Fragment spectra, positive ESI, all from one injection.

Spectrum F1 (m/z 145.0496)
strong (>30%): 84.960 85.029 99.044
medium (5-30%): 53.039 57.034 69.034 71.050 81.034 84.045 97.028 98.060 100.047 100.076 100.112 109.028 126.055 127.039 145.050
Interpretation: The ion is C6H9O4+. RT = 48 s.
Peak formulas, by exact mass: 145.050 C6H9O4+ (precursor) | 127.039 C6H7O3+ loss of H2O | 109.028 C6H5O2+ loss of 2 H2O | 99.044 C5H7O2+ loss of CH2O2 | 97.028 C5H5O2+ loss of CH4O2 | 85.029 C4H5O2+ loss of C2H4O2 | 81.034 C5H5O+ loss of CH2O2 + H2O | 71.050 C4H7O+ loss of C2H2O3 | 69.034 C4H5O+ loss of C2H4O3 | 57.034 C3H5O+ loss of C3H4O3 | 53.039 C4H5+ loss of C2H4O4

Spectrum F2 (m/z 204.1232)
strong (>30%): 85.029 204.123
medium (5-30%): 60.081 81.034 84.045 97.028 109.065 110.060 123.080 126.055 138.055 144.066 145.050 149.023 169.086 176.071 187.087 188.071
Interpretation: The ion is C9H18NO4+. RT = 34 s.
Peak formulas, by exact mass: 204.123 C9H18NO4+ (precursor) | 169.086 C9H13O3+ loss of H2O + NH3 | 145.050 C6H9O4+ loss of C3H9N | 144.066 C6H10NO3+ loss of C3H8O | 138.055 C7H8NO2+ loss of C2H10O2 | 126.055 C6H8NO2+ loss of C3H10O2 | 123.080 C8H11O+ loss of CH7NO3 | 110.060 C6H8NO+ loss of C3H10O3 | 109.065 C7H9O+ loss of C2H9NO3 | 97.028 C5H5O2+ | 85.029 C4H5O2+ | 84.045 C4H6NO+ | 81.034 C5H5O+ | 60.081 C3H10N+

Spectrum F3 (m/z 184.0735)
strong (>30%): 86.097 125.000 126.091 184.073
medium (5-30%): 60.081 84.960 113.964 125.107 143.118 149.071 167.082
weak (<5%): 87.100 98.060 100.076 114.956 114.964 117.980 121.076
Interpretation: Phosphocholine, C[N+](C)(C)CCOP(=O)([O-])O; C5H15NO4P, [M]+. No standard was run. RT = 38 s.
Peak formulas, by exact mass: 184.073 C5H15NO4P+ (precursor) | 125.000 C2H6O4P+ loss of C3H9N | 100.076 C5H10NO+ loss of H5O3P | 98.060 C5H8NO+ loss of H7O3P | 86.097 C5H12N+ loss of H3PO4 | 60.081 C3H10N+ protonated trimethylamine
Candidates for C5H14NO4P [M]+, with the chance of each: 0.91 Phosphocholine, C[N+](C)(C)CCOP(=O)([O-])O | 0.09 something else

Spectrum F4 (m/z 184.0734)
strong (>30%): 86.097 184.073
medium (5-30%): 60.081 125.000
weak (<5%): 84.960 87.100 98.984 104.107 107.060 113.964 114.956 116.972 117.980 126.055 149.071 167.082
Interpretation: Phosphocholine, C5H15NO4P, [M]+, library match (level 2). SMILES OP(=O)(O)OCC[N+](C)(C)C. RT = 27 s.
Peak formulas, by exact mass: 184.073 C5H15NO4P+ (precursor) | 125.000 C2H6O4P+ loss of C3H9N | 104.107 C5H14NO+ choline | 98.984 H4O4P+ loss of C5H11N | 86.097 C5H12N+ loss of H3PO4 | 60.081 C3H10N+ protonated trimethylamine

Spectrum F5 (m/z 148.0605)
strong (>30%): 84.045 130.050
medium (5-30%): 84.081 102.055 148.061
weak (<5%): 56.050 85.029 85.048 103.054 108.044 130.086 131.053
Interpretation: [M+H]+ of glutamic acid (C5H9NO4); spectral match. OC(=O)C(N)CCC(=O)O. RT = 29 s.
Peak formulas, by exact mass: 148.061 C5H10NO4+ (precursor) | 130.050 C5H8NO3+ loss of H2O | 102.055 C4H8NO2+ loss of CH2O2 | 85.029 C4H5O2+ loss of CH5NO2 | 84.045 C4H6NO+ loss of CH2O2 + H2O | 56.050 C3H6N+ loss of C2H4O4

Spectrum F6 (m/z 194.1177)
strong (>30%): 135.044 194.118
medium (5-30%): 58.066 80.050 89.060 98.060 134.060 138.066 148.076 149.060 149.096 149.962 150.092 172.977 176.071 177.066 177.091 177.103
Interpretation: The ion is C11H16NO2+. RT = 44 s.
Peak formulas, by exact mass: 194.118 C11H16NO2+ (precursor) | 177.091 C11H13O2+ loss of NH3 | 150.092 C9H12NO+ loss of C2H4O | 149.096 C10H13O+ loss of CH3NO | 149.060 C9H9O2+ loss of C2H7N | 148.076 C9H10NO+ loss of C2H6O | 135.044 C8H7O2+ loss of C3H9N | 134.060 C8H8NO+ loss of C3H8O | 98.060 C5H8NO+ loss of C6H8O | 80.050 C5H6N+ | 58.066 C3H8N+
Candidates, with the chance of each: 0.21 (3-carboxyphenyl)methyl-trimethylazanium, C[N+](C)(C)Cc1cccc(C(=O)O)c1 as [M]+ | 0.15 (4-carboxyphenyl)methyl-trimethylazanium, C[N+](C)(C)Cc1ccc(C(=O)O)cc1 as [M]+ | 0.08 1,3-Benzodioxolylbutanamine, CCC(N)Cc1ccc2c(c1)OCO2 as [M+H]+ | 0.03 C[N+](C)(C)Cc1ccc2c(c1)OCO2 as [M]+ (in silico) | 0.53 something else

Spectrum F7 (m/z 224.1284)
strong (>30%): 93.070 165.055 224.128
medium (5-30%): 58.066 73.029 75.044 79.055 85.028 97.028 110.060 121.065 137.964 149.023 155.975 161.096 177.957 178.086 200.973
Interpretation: The ion is C12H18NO3+. RT = 35 s.
Peak formulas, by exact mass: 224.128 C12H18NO3+ (precursor) | 178.086 C10H12NO2+ loss of C2H6O | 165.055 C9H9O3+ loss of C3H9N | 161.096 C11H13O+ loss of CH5NO2 | 121.065 C8H9O+ | 110.060 C6H8NO+ | 97.028 C5H5O2+ | 93.070 C7H9+ | 85.028 C4H5O2+ | 79.055 C6H7+ | 75.044 C3H7O2+ | 73.029 C3H5O2+ | 58.066 C3H8N+

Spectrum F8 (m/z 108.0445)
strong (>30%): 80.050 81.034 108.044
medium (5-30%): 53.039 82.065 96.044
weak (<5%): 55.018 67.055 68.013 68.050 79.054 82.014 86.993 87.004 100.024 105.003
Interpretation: The ion is C6H6NO+. RT = 40 s.
Peak formulas, by exact mass: 108.044 C6H6NO+ (precursor) | 81.034 C5H5O+ loss of HCN | 80.050 C5H6N+ loss of CO | 68.013 C3H2NO+ loss of C3H4 | 55.018 C3H3O+ loss of C3H3N | 53.039 C4H5+ loss of C2HNO
Candidates, with the chance of each: 0.18 3-amino-4-hydroxycyclohexa-2,5-dien-1-one, NC1=CC(=O)C=CC1O as [M+H-H2O]+ | 0.05 Pyridine-3-carbaldehyde, O=Cc1cccnc1 as [M+H]+ | 0.77 something else

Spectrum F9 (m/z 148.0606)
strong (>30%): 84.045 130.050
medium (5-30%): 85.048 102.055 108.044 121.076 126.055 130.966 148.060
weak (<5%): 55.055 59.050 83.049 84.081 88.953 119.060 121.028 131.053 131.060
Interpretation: glutamic acid, NC(CCC(=O)O)C(=O)O; C5H9NO4, [M+H]+. No standard was run. RT = 50 s.
Peak formulas, by exact mass: 148.060 C5H10NO4+ (precursor) | 130.050 C5H8NO3+ loss of H2O | 102.055 C4H8NO2+ loss of CH2O2 | 84.045 C4H6NO+ loss of CH2O2 + H2O
Candidates for C5H9NO4 [M+H]+, with the chance of each: 0.91 glutamic acid, NC(CCC(=O)O)C(=O)O | 0.09 something else

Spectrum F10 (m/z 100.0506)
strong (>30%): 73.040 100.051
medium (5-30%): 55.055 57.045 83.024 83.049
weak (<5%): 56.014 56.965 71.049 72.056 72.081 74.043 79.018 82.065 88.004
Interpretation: Likely formula C3H5N3O ([M+H]+, ion C3H6N3O+). RT = 45 s.
Peak formulas, by exact mass: 100.051 C3H6N3O+ (precursor) | 83.024 C3H3N2O+ loss of NH3 | 73.040 C2H5N2O+ loss of HCN | 57.045 C2H5N2+ loss of HNCO | 56.014 C2H2NO+ loss of CH4N2
Candidates for C3H5N3O [M+H]+, with the chance of each: 0.13 cyanomethylurea, N#CCNC(N)=O | 0.07 5-amino-1H-imidazol-4-ol, Nc1[nH]cnc1O | 0.06 N=C1OC(=N)C1N (in silico) | 0.05 4-amino-1,3-dihydroimidazol-2-one, Nc1c[nH]c(=O)[nH]1 | 0.05 2,5-dihydro-1H-1,3,5-triazin-6-one, O=C1NC=NCN1 | 0.64 something else

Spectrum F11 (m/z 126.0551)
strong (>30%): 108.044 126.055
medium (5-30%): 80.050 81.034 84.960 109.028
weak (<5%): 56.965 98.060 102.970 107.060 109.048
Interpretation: Likely formula C6H7NO2 ([M+H]+, ion C6H8NO2+). RT = 39 s.
Peak formulas, by exact mass: 126.055 C6H8NO2+ (precursor) | 109.028 C6H5O2+ loss of NH3 | 108.044 C6H6NO+ loss of H2O | 81.034 C5H5O+ loss of CH3NO | 80.050 C5H6N+ loss of CH2O2
Candidates for C6H7NO2 [M+H]+, with the chance of each: 0.11 4-aminobenzene-1,3-diol, Nc1ccc(O)cc1O | 0.11 4-Aminocatechol, Nc1ccc(O)c(O)c1 | 0.07 3-aminobenzene-1,2-diol, Nc1cccc(O)c1O | 0.05 2-aminobenzene-1,3-diol, Nc1c(O)cccc1O | 0.04 aminohydroquinone, Nc1cc(O)ccc1O | 0.62 something else

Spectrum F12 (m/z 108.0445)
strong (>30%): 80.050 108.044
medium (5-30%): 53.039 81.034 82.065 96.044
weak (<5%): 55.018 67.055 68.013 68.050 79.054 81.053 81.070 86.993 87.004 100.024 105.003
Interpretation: The ion is C6H6NO+. RT = 51 s.
Peak formulas, by exact mass: 108.044 C6H6NO+ (precursor) | 81.034 C5H5O+ loss of HCN | 80.050 C5H6N+ loss of CO | 68.013 C3H2NO+ loss of C3H4 | 55.018 C3H3O+ loss of C3H3N | 53.039 C4H5+ loss of C2HNO
Candidates, with the chance of each: 0.18 3-amino-4-hydroxycyclohexa-2,5-dien-1-one, NC1=CC(=O)C=CC1O as [M+H-H2O]+ | 0.05 Pyridine-3-carbaldehyde, O=Cc1cccnc1 as [M+H]+ | 0.77 something else

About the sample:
Organism or sample type: Homo sapiens
Mass spectrometer: Q Exactive
Study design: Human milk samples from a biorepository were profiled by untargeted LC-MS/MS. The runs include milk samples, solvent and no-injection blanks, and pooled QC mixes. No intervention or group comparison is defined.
Material: human milk
